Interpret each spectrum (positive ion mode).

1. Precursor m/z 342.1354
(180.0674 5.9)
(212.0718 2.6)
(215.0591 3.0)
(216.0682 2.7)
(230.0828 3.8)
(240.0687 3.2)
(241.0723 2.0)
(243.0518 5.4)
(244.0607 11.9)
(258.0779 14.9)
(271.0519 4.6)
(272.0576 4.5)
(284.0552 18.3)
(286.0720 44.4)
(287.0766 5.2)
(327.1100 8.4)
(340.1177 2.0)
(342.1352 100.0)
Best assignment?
Ion C19H20NO5+, likely [M+H]+ of C19H19NO5; structure open. Class: Quinolines and derivatives. Elutes at 5.1 min.
Peak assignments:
212.0718 C13H10NO2+
230.0828 C13H12NO3+
244.0607 C13H10NO4+ (loss of C6H10O)
258.0779 C14H12NO4+ (loss of C5H8O)
284.0552 C15H10NO5+ (loss of C4H10)
286.0720 C15H12NO5+ (loss of C4H8)
342.1352 C19H20NO5+ (precursor)

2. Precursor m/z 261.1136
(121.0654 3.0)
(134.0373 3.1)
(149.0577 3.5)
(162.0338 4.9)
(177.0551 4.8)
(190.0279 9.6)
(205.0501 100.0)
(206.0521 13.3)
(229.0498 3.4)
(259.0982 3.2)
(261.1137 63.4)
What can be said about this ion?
Ion C15H17O4+, likely [M+H]+ of C15H16O4; structure open. Class: Coumarins and derivatives. Elutes at 5.1 min.
Peak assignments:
177.0551 C10H9O3+ (loss of C5H8O)
205.0501 C11H9O4+ (loss of C4H8)
261.1137 C15H17O4+ (precursor)

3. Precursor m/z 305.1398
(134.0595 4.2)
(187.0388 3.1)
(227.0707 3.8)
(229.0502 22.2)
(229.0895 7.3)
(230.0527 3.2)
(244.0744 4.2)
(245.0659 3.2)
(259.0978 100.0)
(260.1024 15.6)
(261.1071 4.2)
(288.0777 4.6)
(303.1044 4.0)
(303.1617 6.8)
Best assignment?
Ion C17H21O5+, likely [M+H]+ of C17H20O5; structure open. Class: Coumarins and derivatives. Elutes at 5.2 min.
Peak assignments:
259.0978 C15H15O4+ (loss of C2H6O)

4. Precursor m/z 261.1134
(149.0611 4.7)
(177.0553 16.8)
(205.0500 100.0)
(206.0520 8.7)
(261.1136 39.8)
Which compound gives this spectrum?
Ion C15H17O4+, likely [M+H]+ of C15H16O4; structure open. Class: Coumarins and derivatives. Elutes at 5.3 min.
Peak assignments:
177.0553 C10H9O3+ (loss of C5H8O)
205.0500 C11H9O4+ (loss of C4H8)
261.1136 C15H17O4+ (precursor)

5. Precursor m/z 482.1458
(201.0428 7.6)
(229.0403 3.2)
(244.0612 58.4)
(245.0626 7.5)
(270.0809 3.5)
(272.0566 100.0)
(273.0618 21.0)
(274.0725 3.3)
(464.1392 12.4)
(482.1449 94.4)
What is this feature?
Ion C25H24NO9+, likely [M+H]+ of C25H23NO9; structure open. Class: Benzodioxanes. Elutes at 5.2 min.
Peak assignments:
244.0612 C13H10NO4+
272.0566 C14H10NO5+
482.1449 C25H24NO9+ (precursor)

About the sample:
Organism: Citrus sinensis
Acquired on: maXis 4G
Preparation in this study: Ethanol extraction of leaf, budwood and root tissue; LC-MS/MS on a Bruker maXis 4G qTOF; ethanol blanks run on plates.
Disease rating: 1
Material: Roots
Strain: Hamlin scion
Health: Survivor
Extract: ethanol
Setting: orchard grove
Genotype: rootstock Swingle
Project: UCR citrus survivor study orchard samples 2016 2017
